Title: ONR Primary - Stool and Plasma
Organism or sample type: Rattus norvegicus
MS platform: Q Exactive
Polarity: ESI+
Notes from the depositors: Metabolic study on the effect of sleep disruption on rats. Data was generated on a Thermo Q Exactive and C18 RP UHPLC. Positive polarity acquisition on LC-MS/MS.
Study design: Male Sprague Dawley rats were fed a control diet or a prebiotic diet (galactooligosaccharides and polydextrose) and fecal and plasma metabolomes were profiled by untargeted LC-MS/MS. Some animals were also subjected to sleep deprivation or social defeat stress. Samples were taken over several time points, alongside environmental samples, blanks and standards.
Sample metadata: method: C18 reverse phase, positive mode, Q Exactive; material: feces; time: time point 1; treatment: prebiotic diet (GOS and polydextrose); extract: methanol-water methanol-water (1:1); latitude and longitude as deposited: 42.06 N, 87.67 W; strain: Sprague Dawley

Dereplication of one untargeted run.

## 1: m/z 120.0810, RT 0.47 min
[91.0546,36] C7H7+ (loss of CH3N), [93.0702,100] C7H9+ (loss of HCN), [95.0495,18], [103.0545,302] C8H7+ (loss of NH3), [120.0808,1000] C8H10N+ precursor
Interpretation: The ion is C8H10N+. May be an in-source fragment.

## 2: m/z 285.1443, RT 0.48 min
[70.0658,598] C4H8N+, [72.0814,231] C4H10N+, [84.0813,837] C5H10N+, [86.0969,311] C5H12N+, [98.0605,879] C5H8NO+, [110.0718,291], [116.0707,279] C5H10NO2+, [121.0652,275] C8H9O+, [176.0706,240] C10H10NO2+, [221.1282,1000] C12H17N2O2+ (loss of CH2O2 + H2O), [235.1072,253] C12H15N2O3+ (loss of CH6O2), [266.1375,239], [267.1367,205], [285.1468,415] C13H21N2O5+ precursor
Interpretation: The ion is C13H21N2O5+. Class: Carboxylic acids and derivatives.

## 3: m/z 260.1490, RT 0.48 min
[70.0658,106] C4H8N+, [84.0449,128] C4H6NO+, [84.0813,702] C5H10N+, [86.0970,1000] C5H12N+, [129.1024,419], [130.0864,317] C6H12NO2+, [140.1070,85] C8H14NO+, [144.1017,88] C7H14NO2+, [145.0732,204], [147.1127,412], [196.1319,90], [214.1435,576] C11H20NO3+ (loss of CH2O2), [242.1358,205], [260.1491,237] C12H22NO5+ precursor
Interpretation: Ion formula probably C12H22NO5+.

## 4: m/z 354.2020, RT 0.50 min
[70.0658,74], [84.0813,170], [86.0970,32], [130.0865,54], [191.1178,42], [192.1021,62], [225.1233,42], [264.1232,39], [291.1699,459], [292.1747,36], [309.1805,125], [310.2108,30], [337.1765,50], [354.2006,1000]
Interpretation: Not annotated.

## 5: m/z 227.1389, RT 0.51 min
[70.0658,451] C4H8N+, [84.0450,257] C4H6NO+, [84.0813,656] C5H10N+, [86.0969,142] C5H12N+, [89.0423,112], [110.0717,94], [116.0708,245] C5H10NO2+, [126.0553,135] C6H8NO2+, [130.0863,154] C6H12NO2+ (loss of C5H7NO), [139.0389,135] C7H7O3+ (loss of C4H12N2), [181.0966,124] C9H13N2O2+ (loss of C2H6O), [209.0918,164], [209.1283,168] C11H17N2O2+ (loss of H2O), [227.1389,1000] C11H19N2O3+ precursor
Interpretation: C11H19N2O3+; most likely C11H18N2O3 as [M+H]+. No structure assigned.
Chance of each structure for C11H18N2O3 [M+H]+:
- 1-(piperidine-2-carbonyl)pyrrolidine-2-carboxylic acid, O=C(O)C1CCCN1C(=O)C1CCCCN1, p=6%
- NC1(C(=O)N2CCCC2C(=O)O)CCCC1, p=5%
- none of these, p=89%

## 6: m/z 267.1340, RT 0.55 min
[55.0550,79] C4H7+, [69.0705,192] C5H9+, [70.0658,117] C4H8N+, [72.0814,72] C4H10N+, [84.0813,292] C5H10N+, [86.0970,125] C5H12N+, [101.0602,76] C5H9O2+, [120.0809,126] C8H10N+, [121.0648,128] C8H9O+, [130.0865,66] C6H12NO2+, [146.0635,80], [167.0811,61] C8H11N2O2+, [221.1282,81] C12H17N2O2+ (loss of CH2O2), [267.1341,1000] C13H19N2O4+ precursor
Interpretation: Ion formula probably C13H19N2O4+.

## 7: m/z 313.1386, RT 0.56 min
[70.0658,1000] C4H8N+, [72.0814,172] C4H10N+, [81.0341,130] C5H5O+, [84.0814,875] C5H10N+, [86.0971,241] C5H12N+, [116.0708,245] C5H10NO2+, [130.0863,165] C6H12NO2+, [178.0863,533] C10H12NO2+, [206.0816,448] C11H12NO3+, [213.1230,224] C10H17N2O3+, [215.1403,258] C10H19N2O3+ (loss of C4H2O3), [224.0919,312] C11H14NO4+ (loss of C3H7NO2), [295.1293,699] C14H19N2O5+ (loss of H2O), [313.1406,202] C14H21N2O6+ precursor
Interpretation: Ion formula probably C14H21N2O6+.

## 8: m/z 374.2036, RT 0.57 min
[70.0658,614] C4H8N+, [72.0814,309] C4H10N+, [84.0449,280] C4H6NO+, [84.0813,927] C5H10N+, [86.0969,804] C5H12N+, [87.0559,678] C3H7N2O+, [115.0506,233] C4H7N2O2+, [122.0712,408] C6H8N3+, [129.1024,304] C6H13N2O+, [130.0862,248] C6H12NO2+, [132.0768,1000] C4H10N3O2+, [209.0558,328], [226.0822,423] C9H12N3O4+, [243.1087,519] C9H15N4O4+
Interpretation: C15H28N5O6+; most likely C15H27N5O6 as [M+H]+. No structure assigned. Class: Polypeptides.
Chance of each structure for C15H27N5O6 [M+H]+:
- Asn-Gln-Ile, CCC(C)C(NC(=O)C(CCC(N)=O)NC(=O)C(N)CC(N)=O)C(=O)O, p=9%
- Asn-Gln-Leu, CC(C)CC(NC(=O)C(CCC(N)=O)NC(=O)C(N)CC(N)=O)C(=O)O, p=7%
- none of these, p=84%

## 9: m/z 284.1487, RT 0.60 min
[84.0813,73], [105.0703,396] C8H9+, [134.0965,281] C9H12N+, [248.1282,99] C14H18NO3+ (loss of 2 H2O), [249.0871,49], [266.1385,1000] C14H20NO4+ (loss of H2O), [267.1415,81], [284.1487,58] C14H22NO5+ precursor
Interpretation: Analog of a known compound (OCC(O)C(O)C(O)CNCCc1ccccc1); mass difference +27.9949, +CO. That gives C14H21NO5 ([M+H]+). The formula is firmer than the structure.

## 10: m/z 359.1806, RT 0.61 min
[70.0657,522] C4H8N+, [72.0815,365] C4H10N+, [84.0813,951] C5H10N+, [86.0970,1000] C5H12N+, [116.0706,228] C5H10NO2+, [129.1024,571] C6H13N2O+, [130.0865,224] C6H12NO2+, [136.0393,187] C7H6NO2+, [147.1129,229] C6H15N2O2+, [157.1338,181] C8H17N2O+, [175.1182,333], [184.0430,151], [185.1642,373] C10H21N2O+, [311.1600,181] C15H23N2O5+ (loss of CH4O2)
Interpretation: Ion formula probably C16H27N2O7+. Another ion of the same compound would help confirm this.

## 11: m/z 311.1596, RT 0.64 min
[70.0658,1000] C4H8N+, [72.0815,179] C4H10N+, [84.0813,677] C5H10N+, [86.0969,236] C5H12N+, [116.0706,231] C5H10NO2+, [120.0812,163] C8H10N+, [130.0863,236] C6H12NO2+, [136.0758,205] C8H10NO+, [152.0708,173] C8H10NO2+, [156.0767,189], [213.1233,469] C10H17N2O3+ (loss of C5H6O2), [215.1395,180] C10H19N2O3+ (loss of C5H4O2), [265.1547,157] C14H21N2O3+ (loss of CH2O2), [311.1600,643] C15H23N2O5+ precursor
Interpretation: Ion formula probably C15H23N2O5+.

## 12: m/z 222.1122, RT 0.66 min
[84.0811,99] C5H10N+, [119.0733,45], [120.0810,75] C8H10N+, [123.0919,42], [158.0963,158] C11H12N+ (loss of CH2O2 + H2O), [176.1069,1000] C11H14NO+ (loss of CH2O2), [177.1099,54], [203.1469,77], [206.1173,48], [222.1116,214] C12H16NO3+ precursor
Interpretation: C12H16NO3+; most likely C12H15NO3 as [M+H]+. No structure assigned.

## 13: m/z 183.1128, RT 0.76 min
[70.0658,230] C4H8N+, [84.0812,95] C5H10N+ (loss of C4H5NO2), [109.0761,202] C6H9N2+ (loss of C3H6O2), [111.0554,94] C5H7N2O+ (loss of C4H8O), [113.9640,134], [116.0707,149] C5H10NO2+ (loss of C4H5N), [120.0808,147] C8H10N+ (loss of CH5NO2), [123.0916,434] C7H11N2+ (loss of C2H4O2), [136.0755,189] C8H10NO+ (loss of CH5NO), [139.0868,228] C7H11N2O+ (loss of C2H4O), [139.9821,90], [147.0918,147] C9H11N2+ (loss of 2 H2O), [165.1021,716] C9H13N2O+ (loss of H2O), [183.1125,1000] C9H15N2O2+ precursor
Interpretation: Ion formula probably C9H15N2O2+.

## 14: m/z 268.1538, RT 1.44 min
[84.0812,150] C5H10N+, [85.0574,65], [96.0445,65] C5H6NO+, [105.0703,351] C8H9+, [110.0713,98], [120.0809,80] C8H10N+, [134.0965,174] C9H12N+, [164.0702,143] C9H10NO2+, [176.1072,65] C11H14NO+ (loss of C3H8O3), [208.0606,72], [221.1283,105], [236.0402,125], [250.1433,1000] C14H20NO3+ (loss of H2O), [251.1449,64]
Interpretation: C14H22NO4+; most likely C14H21NO4 as [M+H]+. No structure assigned.
Chance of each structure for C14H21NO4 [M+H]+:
- CC1OC(O)C(NCCc2ccccc2)C(O)C1O (in silico), p=11%
- 2-methyl-6-(2-phenylethylamino)oxane-3,4,5-triol, CC1OC(NCCc2ccccc2)C(O)C(O)C1O, p=5%
- none of these, p=84%

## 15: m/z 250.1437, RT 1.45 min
[72.0815,71] C4H10N+, [76.1109,57], [84.0812,103] C5H10N+, [86.0970,108] C5H12N+, [105.0701,1000] C8H9+, [134.0965,298] C9H12N+, [138.1492,59], [176.1072,91] C11H14NO+ (loss of C3H6O2), [205.0982,72], [226.9523,61], [227.0229,68], [233.0921,75], [245.0329,72], [250.1433,900] C14H20NO3+ precursor
Interpretation: The ion is C14H20NO3+.

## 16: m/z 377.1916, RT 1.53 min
[70.0657,104] C4H8N+, [74.0607,855] C3H8NO+, [86.0969,221] C5H12N+, [99.0447,123] C5H7O2+, [116.0708,74] C5H10NO2+, [117.0547,254] C5H9O3+, [130.0500,105] C5H8NO3+, [188.0918,136] C8H14NO4+, [190.1077,71] C8H16NO4+, [200.0918,135] C9H14NO4+, [202.1076,124] C9H16NO4+, [218.1022,1000] C9H16NO5+, [331.1856,223] C15H27N2O6+ (loss of CH2O2), [377.1898,125] C16H29N2O8+ precursor
Interpretation: C16H29N2O8+; most likely C16H28N2O8 as [M+H]+. No structure assigned.

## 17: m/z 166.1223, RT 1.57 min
[53.9116,40], [58.0084,41], [65.9644,48], [71.0863,51] C5H11+ (loss of C5H5NO), [84.9601,177], [96.0448,478] C5H6NO+ (loss of C5H10), [102.9705,55], [107.0856,44] C8H11+ (loss of C2H5NO), [120.0809,410] C8H10N+ (loss of C2H6O), [142.9673,86], [166.1225,1000] C10H16NO+ precursor
Interpretation: The ion is C10H16NO+.

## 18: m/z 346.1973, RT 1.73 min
[55.0552,55] C4H7+, [70.0292,81] C3H4NO+, [70.0655,59] C4H8N+, [72.0814,764] C4H10N+, [84.0812,73] C5H10N+, [86.0969,312] C5H12N+, [132.1018,184] C6H14NO2+, [201.1234,480] C9H17N2O3+, [215.1023,188] C9H15N2O4+, [226.9170,44], [247.1285,1000] C10H19N2O5+ (loss of C5H9NO), [248.1332,56], [313.0042,48], [346.1973,167] C15H28N3O6+ precursor
Interpretation: C15H28N3O6+; most likely C15H27N3O6 as [M+H]+. No structure assigned. Class: Polypeptides.
Chance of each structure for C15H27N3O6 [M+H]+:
- Val-Asp-Ile, CCC(C)C(NC(=O)C(CC(=O)O)NC(=O)C(N)C(C)C)C(=O)O, p=7%
- Val-Asp-Leu, CC(C)CC(NC(=O)C(CC(=O)O)NC(=O)C(N)C(C)C)C(=O)O, p=6%
- none of these, p=87%

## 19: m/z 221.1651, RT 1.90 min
[72.0814,530] C4H10N+, [79.0463,47], [84.0811,97] C5H10N+, [105.0702,202] C8H9+, [133.0647,199] C9H9O+ (loss of C4H12N2), [204.1382,1000] C13H18NO+ (loss of NH3), [205.1427,73], [221.1648,388] C13H21N2O+ precursor
Interpretation: C13H21N2O+; most likely C13H20N2O as [M+H]+. No structure assigned.

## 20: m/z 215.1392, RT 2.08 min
[70.0658,1000] C4H8N+, [72.0815,178] C4H10N+, [84.0813,109] C5H10N+, [84.9600,54], [86.0970,83] C5H12N+, [142.0862,71] C7H12NO2+ (loss of C3H7NO), [157.0252,79], [169.0761,87], [187.1077,41] C8H15N2O3+ (loss of C2H4), [215.1396,158] C10H19N2O3+ precursor
Interpretation: C10H19N2O3+; most likely C10H18N2O3 as [M+H]+. No structure assigned. Class: Carboxylic acids and derivatives.
Chance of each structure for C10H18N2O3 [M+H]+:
- H-Pro-Val-OH, CC(C)C(NC(=O)C1CCCN1)C(=O)O, p=25%
- none of these, p=75%

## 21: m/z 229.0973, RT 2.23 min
[70.0658,75] C4H8N+, [84.0812,48], [86.0970,103], [146.0599,42] C9H8NO+ (loss of C4H5NO), [183.0916,917] C12H11N2+ (loss of CH2O2), [184.0959,58], [188.0705,40] C11H10NO2+ (loss of C2H3N), [229.0970,1000] C13H13N2O2+ precursor
Interpretation: Ion formula probably C13H13N2O2+.
Chance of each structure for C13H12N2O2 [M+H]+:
- CC1=NC(C(=O)O)Cc2c1[nH]c1ccccc21, p=32%
- none of these, p=68%

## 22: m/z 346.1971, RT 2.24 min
[70.0658,262] C4H8N+, [72.0814,1000] C4H10N+, [84.0813,489] C5H10N+, [86.0970,798] C5H12N+, [110.0716,159] C5H8N3+, [116.0708,147] C5H10NO2+, [132.1018,166] C6H14NO2+, [187.1077,943] C8H15N2O3+, [201.1234,467] C9H17N2O3+, [215.1018,183], [247.1289,410] C10H19N2O5+ (loss of C5H9NO), [301.1189,166], [311.1023,200], [329.1134,332]
Interpretation: C15H28N3O6+; most likely C15H27N3O6 as [M+H]+. No structure assigned. Class: Polypeptides.
Chance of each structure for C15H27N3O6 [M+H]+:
- Val-Asp-Ile, CCC(C)C(NC(=O)C(CC(=O)O)NC(=O)C(N)C(C)C)C(=O)O, p=9%
- Val-Asp-Leu, CC(C)CC(NC(=O)C(CC(=O)O)NC(=O)C(N)C(C)C)C(=O)O, p=7%
- none of these, p=84%

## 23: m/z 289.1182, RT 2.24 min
[70.0658,219] C4H8N+, [72.0814,146] C4H10N+, [84.0812,234] C5H10N+, [86.0968,194] C5H12N+, [130.0647,111] C9H8N+, [146.0600,109] C9H8NO+, [170.0964,614] C12H12N+, [180.0799,189], [188.0707,213] C11H10NO2+, [210.0913,212] C14H12NO+ (loss of CH5NO3), [216.1016,1000] C13H14NO2+ (loss of C2H3NO2), [226.0854,138], [272.0912,454] C15H14NO4+ (loss of NH3), [289.1185,274] C15H17N2O4+ precursor
Interpretation: C15H17N2O4+; most likely C15H16N2O4 as [M+H]+. No structure assigned.
Chance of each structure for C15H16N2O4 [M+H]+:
- O=C(O)CCC1NC(C(=O)O)Cc2c1[nH]c1ccccc21, p=27%
- none of these, p=73%

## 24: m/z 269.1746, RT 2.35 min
[81.0704,289] C6H9+, [93.0703,263] C7H9+, [107.0859,289] C8H11+, [133.1012,270] C10H13+, [135.0805,338] C9H11O+, [151.1117,296] C10H15O+, [173.1325,297] C13H17+ (loss of C2H8O4), [179.1066,396] C11H15O2+ (loss of C4H10O2), [191.1429,361] C13H19O+ (loss of C2H6O3), [193.1223,295] C12H17O2+ (loss of C3H8O2), [215.1429,282] C15H19O+ (loss of 3 H2O), [233.1534,596] C15H21O2+ (loss of 2 H2O), [251.1638,323] C15H23O3+ (loss of H2O), [269.1747,1000] C15H25O4+ precursor
Interpretation: C15H25O4+; most likely C15H24O4 as [M+H]+. No structure assigned.
Chance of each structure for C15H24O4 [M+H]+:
- Deoxydihydro-artemisinin, CC1CCC2C(C)C(O)OC3OC4(C)CCC1C32O4, p=10%
- CC1CCC2C(C)COC3OC4(C)CCC1C32OO4, p=3%
- none of these, p=87%

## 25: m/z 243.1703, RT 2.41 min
[70.0658,160] C4H8N+, [84.0813,65] C5H10N+, [86.0970,289] C5H12N+, [130.0864,1000] C6H12NO2+, [243.1687,55] C12H23N2O3+ precursor
Interpretation: C12H23N2O3+; most likely C12H22N2O3 as [M+H]+. No structure assigned. Class: Carboxylic acids and derivatives.

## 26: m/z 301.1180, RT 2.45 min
[70.0658,599] C4H8N+, [72.0815,230] C4H10N+, [84.0813,428] C5H10N+, [86.0969,338], [114.0554,157] C5H8NO2+, [116.0708,280] C5H10NO2+, [128.0707,154] C6H10NO2+, [132.0809,218] C9H10N+, [142.1226,436], [159.0918,1000] C10H11N2+, [170.0600,251] C11H8NO+, [283.1075,651] C16H15N2O3+ (loss of H2O), [285.1237,417], [301.1189,250] C16H17N2O4+ precursor
Interpretation: Ion formula probably C16H17N2O4+.

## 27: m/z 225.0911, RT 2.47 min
[84.0813,67], [95.0494,36] C6H7O+, [103.0545,93] C8H7+, [104.0627,86] C8H8+•, [131.0493,244] C9H7O+ (loss of C6H6O), [141.0696,38] C11H9+ (loss of C4H4O2), [178.0772,38] C14H10+•, [179.0855,112] C14H11+ (loss of CH2O2), [182.0729,121] C13H10O+•, [197.0593,62] C13H9O2+ (loss of C2H4), [197.0961,94] C14H13O+ (loss of CO), [207.0802,79] C15H11O+ (loss of H2O), [210.0678,55] C14H10O2+•, [225.0908,1000] C15H13O2+ precursor
Interpretation: Level 4: C15H13O2+.

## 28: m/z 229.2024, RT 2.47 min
[70.0658,158] C4H8N+, [84.0812,59] C5H10N+, [86.0969,100] C5H12N+, [112.1125,67] C7H14N+, [113.0712,161] C5H9N2O+, [116.0706,42], [155.1179,740] C8H15N2O+ (loss of C3H10N2), [156.1215,39], [172.1445,32] C8H18N3O+ (loss of C3H7N), [212.1760,166] C11H22N3O+ (loss of NH3), [229.2022,1000] C11H25N4O+ precursor
Interpretation: C11H25N4O+; most likely C11H24N4O as [M+H]+. No structure assigned.
Chance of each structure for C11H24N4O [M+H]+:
- NCCCNCCCCN1CCCNC1=O (in silico), p=15%
- N-(3-aminopropyl)-N'-(3-isocyanatopropyl)butane-1,4-diamine, NCCCNCCCCNCCCN=C=O, p=3%
- none of these, p=82%

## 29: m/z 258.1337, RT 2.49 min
[70.0657,97] C4H8N+, [84.0812,145] C5H10N+, [86.0969,176] C5H12N+, [126.0550,161] C6H8NO2+, [133.0318,79], [138.0551,267] C7H8NO2+, [140.0696,57], [164.0704,50] C9H10NO2+ (loss of C3H10O3), [184.0603,193] C8H10NO4+ (loss of C4H10O), [194.1175,1000] C11H16NO2+ (loss of CH2O2 + H2O), [195.1206,63], [240.1001,44], [240.1230,456] C12H18NO4+ (loss of H2O), [258.1357,136] C12H20NO5+ precursor
Interpretation: The ion is C12H20NO5+. Another ion of the same compound would help confirm this.

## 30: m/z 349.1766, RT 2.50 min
[55.0550,21] C4H7+, [70.0658,57] C4H8N+, [72.0814,29] C4H10N+, [84.0812,75] C5H10N+, [86.0969,38] C5H12N+, [101.0600,19] C5H9O2+, [116.0708,16] C5H10NO2+, [120.0807,11] C8H10N+, [130.0864,20] C6H12NO2+, [149.0710,30] C8H9N2O+, [190.1229,59] C12H16NO+, [249.1231,205] C13H17N2O3+, [250.1258,15], [349.1757,1000] C18H25N2O5+ precursor
Interpretation: The ion is C18H25N2O5+. Class: Carboxylic acids and derivatives.

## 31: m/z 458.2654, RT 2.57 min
[70.0658,193] C4H8N+, [72.0815,756] C4H10N+, [84.0814,109] C5H10N+, [86.0970,201] C5H12N+, [107.0493,120] C7H7O+, [120.0811,59] C8H10N+, [136.0757,80] C8H10NO+, [205.1336,197] C12H17N2O+, [206.1176,1000] C12H16NO2+, [222.1122,339] C12H16NO3+, [236.1284,60] C13H18NO3+, [276.2064,81] C16H26N3O+, [441.2393,58] C25H33N2O5+ (loss of NH3), [458.2647,626] C25H36N3O5+ precursor
Interpretation: C25H36N3O5+; most likely C25H35N3O5 as [M+H]+. No structure assigned. Class: Phenols.
Chance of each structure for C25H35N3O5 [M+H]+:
- NCCCCN(CCCNC(=O)CCc1ccc(O)cc1)C(=O)CCc1ccc(O)c(O)c1 (in silico), p=10%
- NCCCCN(CCCNC(=O)CCc1ccc(O)c(O)c1)C(=O)CCc1ccc(O)cc1 (in silico), p=6%
- none of these, p=84%

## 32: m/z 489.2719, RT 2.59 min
[70.0658,1000] C4H8N+, [72.0813,79] C4H10N+, [84.0812,133] C5H10N+, [86.0971,341] C5H12N+, [98.0606,92] C5H8NO+, [116.0708,55] C5H10NO2+, [126.0550,94] C6H8NO2+, [136.0766,44] C8H10NO+, [183.1490,325] C10H19N2O+, [211.1447,161] C11H19N2O2+, [279.1343,240] C14H19N2O4+, [376.1868,213] C19H26N3O5+
Interpretation: C25H37N4O6+; most likely C25H36N4O6 as [M+H]+. No structure assigned. Class: Polypeptides.
Chance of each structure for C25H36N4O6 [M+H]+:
- CCC(C)C(N)C(=O)N1CCCC1C(=O)N1CCCC1C(=O)NC(Cc1ccc(O)cc1)C(=O)O (in silico), p=9%
- CC(C)CC(N)C(=O)N1CCCC1C(=O)N1CCCC1C(=O)NC(Cc1ccc(O)cc1)C(=O)O (in silico), p=7%
- none of these, p=84%

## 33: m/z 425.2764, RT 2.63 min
[70.0658,1000] C4H8N+, [72.0817,199] C4H10N+, [84.0452,70] C4H6NO+, [84.0814,241] C5H10N+, [86.0969,396] C5H12N+, [110.0718,77] C5H8N3+, [116.0711,167] C5H10NO2+, [120.0813,207] C8H10N+, [136.0760,76] C8H10NO+, [167.0825,127] C8H11N2O2+, [183.1492,379] C10H19N2O+, [211.1442,327] C11H19N2O2+, [215.1401,208] C10H19N2O3+, [312.1923,162] C15H26N3O4+
Interpretation: C21H37N4O5+; most likely C21H36N4O5 as [M+H]+. No structure assigned.
Chance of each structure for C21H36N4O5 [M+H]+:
- CCC(C)C(N)C(=O)N1CCCC1C(=O)N1CCCC1C(=O)NC(C(=O)O)C(C)C (in silico), p=12%
- CC(C)CC(N)C(=O)N1CCCC1C(=O)N1CCCC1C(=O)NC(C(=O)O)C(C)C (in silico), p=6%
- none of these, p=82%
